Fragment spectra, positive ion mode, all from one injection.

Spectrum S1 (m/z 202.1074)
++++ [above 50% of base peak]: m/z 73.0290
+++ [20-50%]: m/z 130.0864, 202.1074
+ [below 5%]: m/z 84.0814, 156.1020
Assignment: Composition C9H16NO4+; not identified further. Class: Carboxylic acids and derivatives. (p = 0.99). Retention 12.8 min.
Fragment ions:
  73.0290 = C3H5O2+
  130.0864 = C6H12NO2+ (loss of C3H4O2)
  202.1074 = precursor

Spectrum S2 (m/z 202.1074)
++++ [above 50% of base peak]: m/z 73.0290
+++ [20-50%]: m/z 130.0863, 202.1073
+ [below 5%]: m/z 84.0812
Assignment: Composition C9H16NO4+; not identified further. (p = 0.99). Retention 12.8 min.
Fragment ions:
  73.0290 = C3H5O2+
  130.0863 = C6H12NO2+ (loss of C3H4O2)
  202.1073 = precursor

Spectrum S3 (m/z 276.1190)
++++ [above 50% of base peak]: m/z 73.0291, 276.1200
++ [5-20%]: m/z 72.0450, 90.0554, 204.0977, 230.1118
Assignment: Composition C10H18N3O6+; not identified further. (p = 0.96). Retention 12.5 min.
Fragment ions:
  72.0450 = C3H6NO+
  73.0291 = C3H5O2+
  90.0554 = C3H8NO2+
  204.0977 = C7H14N3O4+ (loss of C3H4O2)
  276.1200 = precursor

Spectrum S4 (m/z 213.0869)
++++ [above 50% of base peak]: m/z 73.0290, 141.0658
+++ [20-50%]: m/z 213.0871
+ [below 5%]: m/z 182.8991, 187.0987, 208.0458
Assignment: Ion C9H13N2O4+, likely [M+H]+ of C9H12N2O4; structure open. (p = 0.92). Retention 12.6 min.
Fragment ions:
  73.0290 = C3H5O2+
  141.0658 = C6H9N2O2+ (loss of C3H4O2)
  213.0871 = precursor

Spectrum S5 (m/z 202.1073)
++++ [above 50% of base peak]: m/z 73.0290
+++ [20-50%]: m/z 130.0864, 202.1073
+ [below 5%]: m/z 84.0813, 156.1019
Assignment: Composition C9H16NO4+; not identified further. Class: Carboxylic acids and derivatives. (p = 0.99). Retention 12.7 min.
Fragment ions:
  73.0290 = C3H5O2+
  130.0864 = C6H12NO2+ (loss of C3H4O2)
  202.1073 = precursor

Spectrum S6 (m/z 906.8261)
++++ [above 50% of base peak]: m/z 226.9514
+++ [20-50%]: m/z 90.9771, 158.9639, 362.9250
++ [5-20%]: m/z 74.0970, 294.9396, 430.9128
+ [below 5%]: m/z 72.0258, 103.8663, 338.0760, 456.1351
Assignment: No confident match or formula. Retention 12.6 min.

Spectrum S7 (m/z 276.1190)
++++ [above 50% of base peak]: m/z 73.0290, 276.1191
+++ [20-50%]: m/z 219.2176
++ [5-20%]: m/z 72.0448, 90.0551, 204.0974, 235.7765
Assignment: Composition C10H18N3O6+; not identified further. (p = 0.96). Retention 12.6 min.
Fragment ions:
  72.0448 = C3H6NO+
  73.0290 = C3H5O2+
  90.0551 = C3H8NO2+
  276.1191 = precursor

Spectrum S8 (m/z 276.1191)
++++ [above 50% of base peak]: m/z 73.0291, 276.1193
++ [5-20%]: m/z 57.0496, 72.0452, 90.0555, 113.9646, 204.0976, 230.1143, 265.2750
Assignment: Composition C10H18N3O6+; not identified further. (p = 0.96). Retention 12.3 min.
Fragment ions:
  72.0452 = C3H6NO+
  73.0291 = C3H5O2+
  90.0555 = C3H8NO2+
  204.0976 = C7H14N3O4+ (loss of C3H4O2)
  230.1143 = C9H16N3O4+ (loss of CH2O2)
  276.1193 = precursor

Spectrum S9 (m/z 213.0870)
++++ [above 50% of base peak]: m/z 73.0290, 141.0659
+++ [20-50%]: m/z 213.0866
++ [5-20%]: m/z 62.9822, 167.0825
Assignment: Ion C9H13N2O4+, likely [M+H]+ of C9H12N2O4; structure open. (p = 0.91). Retention 12.8 min.
Fragment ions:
  73.0290 = C3H5O2+
  141.0659 = C6H9N2O2+ (loss of C3H4O2)
  167.0825 = C8H11N2O2+ (loss of CH2O2)
  213.0866 = precursor

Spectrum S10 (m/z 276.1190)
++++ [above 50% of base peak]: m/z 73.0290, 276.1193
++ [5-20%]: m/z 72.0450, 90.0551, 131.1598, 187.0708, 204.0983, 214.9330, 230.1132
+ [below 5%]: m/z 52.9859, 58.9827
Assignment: Composition C10H18N3O6+; not identified further. (p = 0.96). Retention 12.9 min.
Fragment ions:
  72.0450 = C3H6NO+
  73.0290 = C3H5O2+
  90.0551 = C3H8NO2+
  204.0983 = C7H14N3O4+ (loss of C3H4O2)
  230.1132 = C9H16N3O4+ (loss of CH2O2)
  276.1193 = precursor

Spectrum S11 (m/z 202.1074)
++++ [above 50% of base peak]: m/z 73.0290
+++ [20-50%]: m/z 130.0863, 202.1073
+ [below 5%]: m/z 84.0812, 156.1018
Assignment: Composition C9H16NO4+; not identified further. Class: Carboxylic acids and derivatives. (p = 0.99). Retention 12.5 min.
Fragment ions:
  73.0290 = C3H5O2+
  130.0863 = C6H12NO2+ (loss of C3H4O2)
  202.1073 = precursor

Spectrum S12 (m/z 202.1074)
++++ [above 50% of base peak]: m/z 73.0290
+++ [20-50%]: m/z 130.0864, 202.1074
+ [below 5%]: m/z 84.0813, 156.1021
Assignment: Composition C9H16NO4+; not identified further. (p = 0.99). Retention 12.4 min.
Fragment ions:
  73.0290 = C3H5O2+
  130.0864 = C6H12NO2+ (loss of C3H4O2)
  202.1074 = precursor

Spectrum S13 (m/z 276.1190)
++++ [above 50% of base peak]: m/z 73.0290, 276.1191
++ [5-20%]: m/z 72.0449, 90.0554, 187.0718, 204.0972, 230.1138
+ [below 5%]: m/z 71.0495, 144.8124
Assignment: Composition C10H18N3O6+; not identified further. (p = 0.96). Retention 12.2 min.
Fragment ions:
  71.0495 = C4H7O+
  72.0449 = C3H6NO+
  73.0290 = C3H5O2+
  90.0554 = C3H8NO2+
  187.0718 = C7H11N2O4+ (loss of C3H7NO2)
  230.1138 = C9H16N3O4+ (loss of CH2O2)
  276.1191 = precursor

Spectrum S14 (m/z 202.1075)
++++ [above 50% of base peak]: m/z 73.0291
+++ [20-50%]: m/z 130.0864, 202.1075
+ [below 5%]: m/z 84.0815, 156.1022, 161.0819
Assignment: Composition C9H16NO4+; not identified further. (p = 0.99). Retention 12.6 min.
Fragment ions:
  73.0291 = C3H5O2+
  130.0864 = C6H12NO2+ (loss of C3H4O2)
  202.1075 = precursor

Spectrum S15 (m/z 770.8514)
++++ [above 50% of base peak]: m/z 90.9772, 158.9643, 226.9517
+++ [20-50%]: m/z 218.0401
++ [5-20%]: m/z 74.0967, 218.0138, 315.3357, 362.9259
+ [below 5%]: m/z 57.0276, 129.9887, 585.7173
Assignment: No confident match or formula. Retention 12.3 min.

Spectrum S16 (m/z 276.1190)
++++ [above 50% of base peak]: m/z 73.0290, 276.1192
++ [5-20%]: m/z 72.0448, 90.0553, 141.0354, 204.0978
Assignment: Composition C10H18N3O6+; not identified further. (p = 0.96). Retention 12.8 min.
Fragment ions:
  72.0448 = C3H6NO+
  73.0290 = C3H5O2+
  90.0553 = C3H8NO2+
  204.0978 = C7H14N3O4+ (loss of C3H4O2)
  276.1192 = precursor

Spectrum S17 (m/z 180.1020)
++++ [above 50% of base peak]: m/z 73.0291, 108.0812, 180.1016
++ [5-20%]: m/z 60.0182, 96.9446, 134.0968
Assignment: Composition C10H14NO2+; not identified further. (p = 1.00). Retention 12.4 min.
Ranked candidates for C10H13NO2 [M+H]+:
  0.07 3-hydroxy-N-(4-methylphenyl)propanamide, Cc1ccc(NC(=O)CCO)cc1
  0.03 5-(3-hydroxypropionyl)-2,3-dihydro-1H-pyrrolizine, O=C(CCO)c1ccc2n1CCC2
  0.90 something else
Fragment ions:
  73.0291 = C3H5O2+
  108.0812 = C7H10N+ (loss of C3H4O2)
  134.0968 = C9H12N+ (loss of CH2O2)
  180.1016 = precursor

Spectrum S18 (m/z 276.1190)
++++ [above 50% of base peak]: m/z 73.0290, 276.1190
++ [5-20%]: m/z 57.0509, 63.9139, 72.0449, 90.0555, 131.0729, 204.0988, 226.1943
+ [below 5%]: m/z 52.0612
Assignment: Composition C10H18N3O6+; not identified further. (p = 0.96). Retention 12.4 min.
Fragment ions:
  72.0449 = C3H6NO+
  73.0290 = C3H5O2+
  90.0555 = C3H8NO2+
  204.0988 = C7H14N3O4+ (loss of C3H4O2)
  276.1190 = precursor

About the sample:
Mass spectrometer: Q Exactive
Run details: run type: blank; method: LC-MS/MS positive mode, Q Exactive
Project: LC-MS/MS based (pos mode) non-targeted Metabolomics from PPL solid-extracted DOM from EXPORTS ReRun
